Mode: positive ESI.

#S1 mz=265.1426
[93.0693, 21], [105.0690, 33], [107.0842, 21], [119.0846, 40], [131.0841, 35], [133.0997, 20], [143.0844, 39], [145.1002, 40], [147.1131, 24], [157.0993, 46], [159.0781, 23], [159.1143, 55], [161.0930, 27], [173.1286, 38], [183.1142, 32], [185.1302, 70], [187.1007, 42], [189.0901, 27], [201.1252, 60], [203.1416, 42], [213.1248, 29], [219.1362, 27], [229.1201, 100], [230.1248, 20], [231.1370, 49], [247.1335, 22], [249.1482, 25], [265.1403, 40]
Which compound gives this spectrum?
Likely formula C15H20O4 ([M+H]+, ion C15H21O4+). Class: Prenol lipids. Estimated probability 0.82. tR 537 s.
Peaks:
  93.0693 C7H9+
  105.0690 C8H9+
  107.0842 C8H11+
  119.0846 C9H11+
  143.0844 C11H11+
  157.0993 C12H13+
  159.0781 C11H11O+
  183.1142 C14H15+ loss of CH6O4
  185.1302 C14H17+ loss of CH4O4
  189.0901 C12H13O2+ loss of C3H8O2
  201.1252 C14H17O+ loss of CH2O2 + H2O
  203.1416 C14H19O+ loss of CH2O3
  219.1362 C14H19O2+ loss of CH2O2
  229.1201 C15H17O2+ loss of 2 H2O
  247.1335 C15H19O3+ loss of H2O
  265.1403 precursor

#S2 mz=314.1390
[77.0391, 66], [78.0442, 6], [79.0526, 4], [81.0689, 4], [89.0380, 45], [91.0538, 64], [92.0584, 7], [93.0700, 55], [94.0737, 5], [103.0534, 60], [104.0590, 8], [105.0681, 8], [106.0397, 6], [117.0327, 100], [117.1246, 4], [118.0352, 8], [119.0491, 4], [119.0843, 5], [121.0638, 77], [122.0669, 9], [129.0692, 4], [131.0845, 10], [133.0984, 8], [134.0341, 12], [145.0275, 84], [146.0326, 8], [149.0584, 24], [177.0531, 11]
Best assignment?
Neutral formula C18H19NO4 ([M+H]+); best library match feruloyltyramine, SMILES N(CCc1ccc(O)cc1)C(=O)C=Cc1ccc(O)c(OC)c1. tR 535 s.
Peaks:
  77.0391 C6H5+ phenyl
  89.0380 C7H5+
  91.0538 C7H7+ benzyl/tropylium
  93.0700 C7H9+
  103.0534 C8H7+
  117.0327 C8H5O+
  119.0491 C8H7O+
  121.0638 C8H9O+ from *CCc1ccc(O)cc1
  145.0275 C9H5O2+
  149.0584 C9H9O2+ from *C=Cc1ccc(O)c(OC)c1
  177.0531 C10H9O3+ feruloyl acylium

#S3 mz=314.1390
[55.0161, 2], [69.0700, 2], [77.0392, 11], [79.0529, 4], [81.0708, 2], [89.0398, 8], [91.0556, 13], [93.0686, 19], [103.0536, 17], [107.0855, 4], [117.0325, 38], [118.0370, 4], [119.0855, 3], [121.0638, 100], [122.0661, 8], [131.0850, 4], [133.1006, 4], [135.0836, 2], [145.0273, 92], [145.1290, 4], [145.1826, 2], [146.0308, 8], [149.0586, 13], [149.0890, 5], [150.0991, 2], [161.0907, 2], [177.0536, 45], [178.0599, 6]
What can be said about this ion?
feruloyltyramine, C18H19NO4, [M+H]+, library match (level 2). SMILES C(=O)(C=Cc1ccc(O)c(OC)c1)NCCc1ccc(O)cc1. tR 539 s.
Peaks:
  77.0392 C6H5+ phenyl
  93.0686 C7H9+
  103.0536 C8H7+
  117.0325 C8H5O+
  121.0638 C8H9O+ from *CCc1ccc(O)cc1
  145.0273 C9H5O2+
  149.0586 C9H9O2+ from *C=Cc1ccc(O)c(OC)c1
  177.0536 C10H9O3+ feruloyl acylium

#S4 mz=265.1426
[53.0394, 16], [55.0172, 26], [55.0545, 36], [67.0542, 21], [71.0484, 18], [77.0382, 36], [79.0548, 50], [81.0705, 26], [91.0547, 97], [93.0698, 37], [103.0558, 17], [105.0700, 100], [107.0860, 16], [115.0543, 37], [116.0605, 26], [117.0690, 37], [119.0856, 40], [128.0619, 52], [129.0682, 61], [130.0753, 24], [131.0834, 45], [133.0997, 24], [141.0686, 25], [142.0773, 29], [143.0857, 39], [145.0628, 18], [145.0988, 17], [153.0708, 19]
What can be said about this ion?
Likely formula C15H20O4 ([M+H]+, ion C15H21O4+). Class: Prenol lipids. Estimated probability 0.97. tR 532 s.
Peaks:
  53.0394 C4H5+
  55.0172 C3H3O+
  55.0545 C4H7+
  67.0542 C5H7+
  71.0484 C4H7O+
  77.0382 C6H5+
  79.0548 C6H7+
  81.0705 C6H9+
  91.0547 C7H7+
  93.0698 C7H9+
  105.0700 C8H9+
  107.0860 C8H11+
  115.0543 C9H7+
  117.0690 C9H9+
  119.0856 C9H11+
  141.0686 C11H9+
  143.0857 C11H11+
  145.0628 C10H9O+
Structure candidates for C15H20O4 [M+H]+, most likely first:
  C=C1C(=O)OCC1CC=C(C)CC1CC(C)C(=O)O1: 28%
  none of these: 72%

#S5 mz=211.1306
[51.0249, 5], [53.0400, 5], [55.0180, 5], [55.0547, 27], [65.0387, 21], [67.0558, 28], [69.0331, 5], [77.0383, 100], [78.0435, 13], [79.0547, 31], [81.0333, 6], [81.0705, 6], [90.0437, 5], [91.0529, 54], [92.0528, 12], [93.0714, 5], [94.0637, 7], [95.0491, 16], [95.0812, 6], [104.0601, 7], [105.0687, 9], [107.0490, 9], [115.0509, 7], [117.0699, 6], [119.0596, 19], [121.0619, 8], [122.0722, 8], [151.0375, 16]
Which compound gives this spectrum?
Likely formula C12H18O3 ([M+H]+, ion C12H19O3+). Estimated probability 0.92. tR 533 s.
Peaks:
  55.0180 C3H3O+
  55.0547 C4H7+
  65.0387 C5H5+
  69.0331 C4H5O+
  77.0383 C6H5+
  79.0547 C6H7+
  81.0333 C5H5O+
  81.0705 C6H9+
  91.0529 C7H7+
  95.0491 C6H7O+
  105.0687 C8H9+
  107.0490 C7H7O+
  117.0699 C9H9+ loss of C3H10O3

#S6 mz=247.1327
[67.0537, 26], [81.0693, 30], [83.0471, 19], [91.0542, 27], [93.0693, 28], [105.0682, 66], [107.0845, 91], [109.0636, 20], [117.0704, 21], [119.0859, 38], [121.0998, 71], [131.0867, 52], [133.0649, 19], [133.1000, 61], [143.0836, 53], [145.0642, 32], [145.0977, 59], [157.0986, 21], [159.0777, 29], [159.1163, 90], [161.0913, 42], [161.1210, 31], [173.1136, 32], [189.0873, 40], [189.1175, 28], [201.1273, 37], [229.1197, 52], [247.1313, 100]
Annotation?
Ion formula C15H19O3+; adduct and structure open. Estimated probability 1.00. tR 527 s.
Peaks:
  67.0537 C5H7+
  81.0693 C6H9+
  91.0542 C7H7+
  93.0693 C7H9+
  105.0682 C8H9+
  107.0845 C8H11+
  109.0636 C7H9O+
  117.0704 C9H9+
  119.0859 C9H11+
  133.0649 C9H9O+
  143.0836 C11H11+
  145.0642 C10H9O+
  159.1163 C12H15+ loss of C3H4O3
  201.1273 C14H17O+ loss of CH2O2
  229.1197 C15H17O2+ loss of H2O
  247.1313 precursor

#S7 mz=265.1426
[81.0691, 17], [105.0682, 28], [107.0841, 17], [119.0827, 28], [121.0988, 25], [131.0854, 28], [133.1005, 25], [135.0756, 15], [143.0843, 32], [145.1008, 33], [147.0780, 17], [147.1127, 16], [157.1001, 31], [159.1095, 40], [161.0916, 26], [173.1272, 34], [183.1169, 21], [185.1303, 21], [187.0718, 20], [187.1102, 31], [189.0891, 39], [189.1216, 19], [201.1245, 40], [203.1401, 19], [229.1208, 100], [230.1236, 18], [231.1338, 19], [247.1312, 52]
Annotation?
Likely formula C15H20O4 ([M+H]+, ion C15H21O4+). Estimated probability 0.90. tR 531 s.
Peaks:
  81.0691 C6H9+
  105.0682 C8H9+
  107.0841 C8H11+
  143.0843 C11H11+
  157.1001 C12H13+
  183.1169 C14H15+ loss of CH6O4
  185.1303 C14H17+ loss of CH4O4
  187.1102 C13H15O+ loss of C2H6O3
  189.0891 C12H13O2+ loss of C3H8O2
  201.1245 C14H17O+ loss of CH2O2 + H2O
  203.1401 C14H19O+ loss of CH2O3
  229.1208 C15H17O2+ loss of 2 H2O
  247.1312 C15H19O3+ loss of H2O

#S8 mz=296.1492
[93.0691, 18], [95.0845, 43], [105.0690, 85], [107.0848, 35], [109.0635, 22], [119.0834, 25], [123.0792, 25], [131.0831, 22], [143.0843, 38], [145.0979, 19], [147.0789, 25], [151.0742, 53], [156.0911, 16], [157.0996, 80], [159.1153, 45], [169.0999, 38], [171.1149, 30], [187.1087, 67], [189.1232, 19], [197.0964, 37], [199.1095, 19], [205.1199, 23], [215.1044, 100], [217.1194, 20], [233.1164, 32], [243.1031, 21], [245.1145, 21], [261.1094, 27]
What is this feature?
Likely formula C15H18O5 ([M+NH4]+, ion C15H22NO5+). Estimated probability 0.94. tR 521 s.
Peaks:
  93.0691 C7H9+
  95.0845 C7H11+
  105.0690 C8H9+
  107.0848 C8H11+
  109.0635 C7H9O+
  119.0834 C9H11+
  123.0792 C8H11O+
  143.0843 C11H11+
  147.0789 C10H11O+
  151.0742 C9H11O2+
  157.0996 C12H13+
  159.1153 C12H15+
  169.0999 C13H13+
  171.1149 C13H15+
  197.0964 C14H13O+ loss of CH9NO4
  199.1095 C14H15O+ loss of CH7NO4
  205.1199 C13H17O2+ loss of C2H5NO3
  215.1044 C14H15O2+ loss of CH7NO3
  217.1194 C14H17O2+ loss of CH5NO3
  233.1164 C14H17O3+ loss of CH5NO2
  261.1094 C15H17O4+ loss of H2O + NH3

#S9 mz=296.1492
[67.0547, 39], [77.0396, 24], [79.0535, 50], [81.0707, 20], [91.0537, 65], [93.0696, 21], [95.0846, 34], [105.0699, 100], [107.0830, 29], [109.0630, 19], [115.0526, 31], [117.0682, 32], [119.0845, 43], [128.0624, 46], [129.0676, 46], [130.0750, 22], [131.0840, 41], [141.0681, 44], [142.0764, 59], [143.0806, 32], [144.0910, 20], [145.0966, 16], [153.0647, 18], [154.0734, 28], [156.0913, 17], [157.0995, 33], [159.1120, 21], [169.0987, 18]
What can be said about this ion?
Level 3: related to the [M+NH4]+ ion of 3-methylidene-4-[(E)-3-methyl-4-(4-methyl-5-oxooxolan-2-yl)but-2-enyl]oxolan-2-one, C=C1C(=O)OCC1CC=C(C)CC1CC(C)C(=O)O1, with +O -H2 (+13.9793 Da). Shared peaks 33, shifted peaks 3. That gives C15H18O5 ([M+NH4]+). Likely change: CH2 oxidized to a carbonyl. The link is tentative. tR 521 s.
Peaks:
  67.0547 C5H7+
  79.0535 C6H7+
  81.0707 C6H9+
  91.0537 C7H7+
  93.0696 C7H9+
  95.0846 C7H11+
  105.0699 C8H9+
  109.0630 C7H9O+
  115.0526 C9H7+
  117.0682 C9H9+
  119.0845 C9H11+
  141.0681 C11H9+

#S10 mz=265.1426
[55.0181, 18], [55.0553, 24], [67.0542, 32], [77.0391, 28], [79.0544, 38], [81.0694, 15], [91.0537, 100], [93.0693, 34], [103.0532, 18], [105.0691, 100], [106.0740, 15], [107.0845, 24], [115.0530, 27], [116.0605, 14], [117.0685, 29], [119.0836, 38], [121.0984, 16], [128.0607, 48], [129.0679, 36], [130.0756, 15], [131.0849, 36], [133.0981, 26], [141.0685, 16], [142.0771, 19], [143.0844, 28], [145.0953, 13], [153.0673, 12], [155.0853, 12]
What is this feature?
Likely formula C15H20O4 ([M+H]+, ion C15H21O4+). Estimated probability 0.97. tR 522 s.
Peaks:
  55.0181 C3H3O+
  55.0553 C4H7+
  67.0542 C5H7+
  77.0391 C6H5+
  79.0544 C6H7+
  81.0694 C6H9+
  91.0537 C7H7+
  93.0693 C7H9+
  103.0532 C8H7+
  105.0691 C8H9+
  107.0845 C8H11+
  115.0530 C9H7+
  117.0685 C9H9+
  119.0836 C9H11+
  141.0685 C11H9+
  143.0844 C11H11+
  155.0853 C12H11+
Structure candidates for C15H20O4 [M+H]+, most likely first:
  C=C1C(=O)OCC1CC=C(C)CC1CC(C)C(=O)O1: 28%
  none of these: 72%

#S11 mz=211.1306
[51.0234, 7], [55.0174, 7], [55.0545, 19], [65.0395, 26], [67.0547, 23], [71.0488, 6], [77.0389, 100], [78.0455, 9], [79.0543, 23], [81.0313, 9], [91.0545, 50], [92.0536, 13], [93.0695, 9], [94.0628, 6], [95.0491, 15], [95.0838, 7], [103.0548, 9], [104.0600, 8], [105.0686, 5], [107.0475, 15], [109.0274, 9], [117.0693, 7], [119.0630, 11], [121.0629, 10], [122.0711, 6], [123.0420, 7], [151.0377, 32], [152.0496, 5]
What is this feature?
Likely formula C12H18O3 ([M+H]+, ion C12H19O3+). Estimated probability 0.91. tR 527 s.
Peaks:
  51.0234 C4H3+
  55.0174 C3H3O+
  55.0545 C4H7+
  65.0395 C5H5+
  67.0547 C5H7+
  71.0488 C4H7O+
  77.0389 C6H5+
  79.0543 C6H7+
  91.0545 C7H7+
  93.0695 C7H9+
  95.0491 C6H7O+
  95.0838 C7H11+
  103.0548 C8H7+
  105.0686 C8H9+
  107.0475 C7H7O+
  109.0274 C6H5O2+
  117.0693 C9H9+ loss of C3H10O3
  121.0629 C8H9O+ loss of C4H10O2
  123.0420 C7H7O2+ loss of C5H12O

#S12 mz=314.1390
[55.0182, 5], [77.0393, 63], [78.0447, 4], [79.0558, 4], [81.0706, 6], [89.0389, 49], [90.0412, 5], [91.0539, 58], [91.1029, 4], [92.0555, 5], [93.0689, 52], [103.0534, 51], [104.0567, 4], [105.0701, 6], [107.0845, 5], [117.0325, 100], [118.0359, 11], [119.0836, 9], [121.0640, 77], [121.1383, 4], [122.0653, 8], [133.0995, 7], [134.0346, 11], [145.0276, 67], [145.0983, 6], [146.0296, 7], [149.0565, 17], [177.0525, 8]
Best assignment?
[M+H]+, C18H19NO4, COc1cc(C=CC(=O)NCCc2ccc(O)cc2)ccc1O, feruloyltyramine [level 2]. tR 540 s.
Peaks:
  55.0182 C3H3O+
  77.0393 C6H5+ phenyl
  89.0389 C7H5+
  91.0539 C7H7+ benzyl/tropylium
  93.0689 C7H9+
  103.0534 C8H7+
  117.0325 C8H5O+
  121.0640 C8H9O+ from *CCc1ccc(O)cc1
  145.0276 C9H5O2+
  177.0525 C10H9O3+ feruloyl acylium

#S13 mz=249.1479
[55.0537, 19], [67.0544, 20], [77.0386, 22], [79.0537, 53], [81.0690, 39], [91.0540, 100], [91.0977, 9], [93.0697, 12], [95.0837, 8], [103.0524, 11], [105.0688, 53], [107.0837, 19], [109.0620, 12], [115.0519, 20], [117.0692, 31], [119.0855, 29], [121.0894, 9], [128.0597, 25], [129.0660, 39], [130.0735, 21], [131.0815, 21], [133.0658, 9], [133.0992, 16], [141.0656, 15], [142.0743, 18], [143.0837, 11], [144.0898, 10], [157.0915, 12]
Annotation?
Likely formula C15H20O3 ([M+H]+, ion C15H21O3+). Estimated probability 0.94. tR 530 s.
Peaks:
  55.0537 C4H7+
  67.0544 C5H7+
  77.0386 C6H5+
  79.0537 C6H7+
  81.0690 C6H9+
  91.0540 C7H7+
  93.0697 C7H9+
  95.0837 C7H11+
  103.0524 C8H7+
  105.0688 C8H9+
  107.0837 C8H11+
  117.0692 C9H9+
  119.0855 C9H11+
  143.0837 C11H11+

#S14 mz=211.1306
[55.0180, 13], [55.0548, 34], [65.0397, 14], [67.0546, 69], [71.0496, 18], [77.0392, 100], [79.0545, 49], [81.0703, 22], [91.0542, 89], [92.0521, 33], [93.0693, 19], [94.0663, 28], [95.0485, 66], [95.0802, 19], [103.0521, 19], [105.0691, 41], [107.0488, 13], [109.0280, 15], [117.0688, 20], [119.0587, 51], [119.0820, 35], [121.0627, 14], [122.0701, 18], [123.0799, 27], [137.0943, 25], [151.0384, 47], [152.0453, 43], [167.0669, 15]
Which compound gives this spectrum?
Likely formula C12H18O3 ([M+H]+, ion C12H19O3+). Estimated probability 0.91. tR 527 s.
Peaks:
  55.0180 C3H3O+
  55.0548 C4H7+
  65.0397 C5H5+
  67.0546 C5H7+
  71.0496 C4H7O+
  77.0392 C6H5+
  79.0545 C6H7+
  81.0703 C6H9+
  91.0542 C7H7+
  93.0693 C7H9+
  95.0485 C6H7O+
  105.0691 C8H9+
  107.0488 C7H7O+
  109.0280 C6H5O2+
  117.0688 C9H9+ loss of C3H10O3
  123.0799 C8H11O+ loss of C4H8O2
  137.0943 C9H13O+ loss of C3H6O2

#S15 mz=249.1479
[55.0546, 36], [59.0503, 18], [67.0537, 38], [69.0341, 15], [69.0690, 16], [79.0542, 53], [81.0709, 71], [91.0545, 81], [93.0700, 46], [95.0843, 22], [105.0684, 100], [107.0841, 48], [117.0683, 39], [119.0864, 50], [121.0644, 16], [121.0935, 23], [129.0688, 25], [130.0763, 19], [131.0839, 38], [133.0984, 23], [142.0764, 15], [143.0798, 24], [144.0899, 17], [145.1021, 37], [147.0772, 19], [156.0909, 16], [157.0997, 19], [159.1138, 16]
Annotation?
Likely formula C15H20O3 ([M+H]+, ion C15H21O3+). Class: Prenol lipids. Estimated probability 0.88. tR 530 s.
Peaks:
  55.0546 C4H7+
  59.0503 C3H7O+
  67.0537 C5H7+
  69.0341 C4H5O+
  69.0690 C5H9+
  79.0542 C6H7+
  81.0709 C6H9+
  91.0545 C7H7+
  93.0700 C7H9+
  95.0843 C7H11+
  105.0684 C8H9+
  107.0841 C8H11+
  117.0683 C9H9+
  119.0864 C9H11+
  121.0644 C8H9O+
  157.0997 C12H13+ loss of C3H8O3

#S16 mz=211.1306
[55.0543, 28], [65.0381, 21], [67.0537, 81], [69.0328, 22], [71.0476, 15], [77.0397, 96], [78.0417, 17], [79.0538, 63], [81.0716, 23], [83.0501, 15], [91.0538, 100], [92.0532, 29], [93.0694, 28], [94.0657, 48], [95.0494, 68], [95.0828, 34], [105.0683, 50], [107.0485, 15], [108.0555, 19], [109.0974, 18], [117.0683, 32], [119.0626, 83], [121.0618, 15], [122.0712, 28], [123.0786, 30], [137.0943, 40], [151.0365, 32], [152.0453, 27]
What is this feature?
Likely formula C12H18O3 ([M+H]+, ion C12H19O3+). Estimated probability 0.91. tR 532 s.
Peaks:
  55.0543 C4H7+
  65.0381 C5H5+
  67.0537 C5H7+
  69.0328 C4H5O+
  71.0476 C4H7O+
  77.0397 C6H5+
  79.0538 C6H7+
  83.0501 C5H7O+
  91.0538 C7H7+
  93.0694 C7H9+
  95.0494 C6H7O+
  105.0683 C8H9+
  107.0485 C7H7O+
  117.0683 C9H9+ loss of C3H10O3
  123.0786 C8H11O+ loss of C4H8O2
  137.0943 C9H13O+ loss of C3H6O2

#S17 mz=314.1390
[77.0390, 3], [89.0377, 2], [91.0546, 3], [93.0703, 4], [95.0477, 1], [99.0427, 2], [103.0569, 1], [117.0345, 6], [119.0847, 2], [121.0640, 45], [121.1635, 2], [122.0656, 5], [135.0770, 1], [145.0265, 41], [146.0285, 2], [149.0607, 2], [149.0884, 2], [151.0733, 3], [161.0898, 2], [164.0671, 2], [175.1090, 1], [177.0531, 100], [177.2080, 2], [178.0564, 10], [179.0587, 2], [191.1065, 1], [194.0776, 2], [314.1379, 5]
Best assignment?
Putatively feruloyltyramine (C18H19NO4, [M+H]+): COc1cc(C=CC(=O)NCCc2ccc(O)cc2)ccc1O. tR 534 s.
Peaks:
  89.0377 C7H5+
  91.0546 C7H7+ benzyl/tropylium
  93.0703 C7H9+
  95.0477 C6H7O+ from *c1ccc(O)cc1
  121.0640 C8H9O+ from *CCc1ccc(O)cc1
  145.0265 C9H5O2+
  177.0531 C10H9O3+ feruloyl acylium
  314.1379 precursor

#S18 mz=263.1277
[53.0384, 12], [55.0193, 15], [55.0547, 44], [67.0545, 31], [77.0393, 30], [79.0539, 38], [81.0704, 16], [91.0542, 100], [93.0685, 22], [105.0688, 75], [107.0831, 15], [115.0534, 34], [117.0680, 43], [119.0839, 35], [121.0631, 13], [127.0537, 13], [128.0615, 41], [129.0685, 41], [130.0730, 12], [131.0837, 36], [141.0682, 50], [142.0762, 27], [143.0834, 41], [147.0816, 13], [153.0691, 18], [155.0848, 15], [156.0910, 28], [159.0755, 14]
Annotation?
Likely formula C15H18O4 ([M+H]+, ion C15H19O4+). Estimated probability 0.96. tR 534 s.
Peaks:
  53.0384 C4H5+
  55.0547 C4H7+
  67.0545 C5H7+
  77.0393 C6H5+
  79.0539 C6H7+
  81.0704 C6H9+
  91.0542 C7H7+
  93.0685 C7H9+
  105.0688 C8H9+
  115.0534 C9H7+
  117.0680 C9H9+
  119.0839 C9H11+
  121.0631 C8H9O+
  127.0537 C10H7+
  141.0682 C11H9+
  143.0834 C11H11+
  153.0691 C12H9+
  155.0848 C12H11+

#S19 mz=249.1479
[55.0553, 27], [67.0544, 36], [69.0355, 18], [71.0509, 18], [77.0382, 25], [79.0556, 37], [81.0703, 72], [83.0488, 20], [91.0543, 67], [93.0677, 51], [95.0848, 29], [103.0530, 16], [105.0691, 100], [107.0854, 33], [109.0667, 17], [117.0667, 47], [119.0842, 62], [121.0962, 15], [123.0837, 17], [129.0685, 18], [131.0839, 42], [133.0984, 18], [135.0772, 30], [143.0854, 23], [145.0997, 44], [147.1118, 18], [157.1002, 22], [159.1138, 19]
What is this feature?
Ion formula C15H21O3+; adduct and structure open. Estimated probability 1.00. tR 541 s.
Peaks:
  55.0553 C4H7+
  67.0544 C5H7+
  77.0382 C6H5+
  81.0703 C6H9+
  83.0488 C5H7O+
  91.0543 C7H7+
  95.0848 C7H11+
  103.0530 C8H7+
  105.0691 C8H9+
  107.0854 C8H11+
  119.0842 C9H11+
  143.0854 C11H11+
  157.1002 C12H13+ loss of C3H8O3

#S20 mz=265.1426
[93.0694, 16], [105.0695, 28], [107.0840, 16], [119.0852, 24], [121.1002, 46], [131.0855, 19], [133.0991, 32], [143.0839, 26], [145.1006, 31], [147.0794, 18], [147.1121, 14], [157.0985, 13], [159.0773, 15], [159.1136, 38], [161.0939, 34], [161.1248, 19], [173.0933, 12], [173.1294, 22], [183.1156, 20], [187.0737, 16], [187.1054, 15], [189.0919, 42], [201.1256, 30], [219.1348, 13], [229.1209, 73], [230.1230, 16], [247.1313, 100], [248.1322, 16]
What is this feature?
Ion formula C15H21O4+; adduct and structure open. Estimated probability 1.00. tR 522 s.
Peaks:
  93.0694 C7H9+
  105.0695 C8H9+
  107.0840 C8H11+
  119.0852 C9H11+
  143.0839 C11H11+
  147.0794 C10H11O+
  161.0939 C11H13O+
  183.1156 C14H15+ loss of CH6O4
  187.0737 C12H11O2+ loss of C3H10O2
  189.0919 C12H13O2+ loss of C3H8O2
  201.1256 C14H17O+ loss of CH2O2 + H2O
  219.1348 C14H19O2+ loss of CH2O2
  229.1209 C15H17O2+ loss of 2 H2O
  247.1313 C15H19O3+ loss of H2O
Structure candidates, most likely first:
  14-Hydroxy-Parthenolide, C=C1C(=O)OC2C1CCC(CO)=CCCC1(C)OC21 as [M+H]+: 6%
  artemisinin, CC1CCC2C(C)C(=O)OC3OC4(C)CCC1C32OO4 as [M+H-H2O]+: 5%
  CC(=O)CCC1C2CC3=C(C)C(=O)OC3(O)CC12C as [M+H]+: 4%
  CC1=C2CCC(C)(O)C2CC2=C(C)C(=O)OC2(O)C1 as [M+H]+: 3%
  none of these: 82%

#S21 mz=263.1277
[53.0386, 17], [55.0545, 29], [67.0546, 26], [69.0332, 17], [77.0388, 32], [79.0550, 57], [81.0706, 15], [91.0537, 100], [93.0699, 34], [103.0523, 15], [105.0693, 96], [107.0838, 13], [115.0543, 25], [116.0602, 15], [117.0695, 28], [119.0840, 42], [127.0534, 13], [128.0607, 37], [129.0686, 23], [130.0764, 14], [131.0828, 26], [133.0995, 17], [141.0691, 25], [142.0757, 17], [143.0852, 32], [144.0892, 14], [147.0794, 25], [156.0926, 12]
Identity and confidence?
Ion formula C15H19O4+; adduct and structure open. Estimated probability 1.00. tR 526 s.
Peaks:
  53.0386 C4H5+
  55.0545 C4H7+
  67.0546 C5H7+
  69.0332 C4H5O+
  77.0388 C6H5+
  79.0550 C6H7+
  81.0706 C6H9+
  91.0537 C7H7+
  93.0699 C7H9+
  103.0523 C8H7+
  105.0693 C8H9+
  107.0838 C8H11+
  115.0543 C9H7+
  117.0695 C9H9+
  119.0840 C9H11+
  127.0534 C10H7+
  141.0691 C11H9+
  143.0852 C11H11+
  147.0794 C10H11O+

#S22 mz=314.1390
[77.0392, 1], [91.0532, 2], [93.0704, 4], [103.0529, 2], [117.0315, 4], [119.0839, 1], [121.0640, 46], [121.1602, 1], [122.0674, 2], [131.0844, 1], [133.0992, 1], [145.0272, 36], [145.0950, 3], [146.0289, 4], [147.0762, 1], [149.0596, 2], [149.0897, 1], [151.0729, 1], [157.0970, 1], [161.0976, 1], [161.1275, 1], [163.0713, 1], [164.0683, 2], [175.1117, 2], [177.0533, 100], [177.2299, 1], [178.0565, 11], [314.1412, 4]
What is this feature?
C18H19NO4, seen as [M+H]+. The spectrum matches feruloyltyramine, COc1cc(C=CC(=O)NCCc2ccc(O)cc2)ccc1O (MSI level 2). tR 539 s.
Peaks:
  93.0704 C7H9+
  117.0315 C8H5O+
  121.0640 C8H9O+ from *CCc1ccc(O)cc1
  145.0272 C9H5O2+
  177.0533 C10H9O3+ feruloyl acylium

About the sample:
Organism: Sarcandra hainanensis
Instrument: 6520B Q-TOF LC/MS
Material: plant extract
Title: UPLC-MS/MS data of Sarcandra hainanensis extract
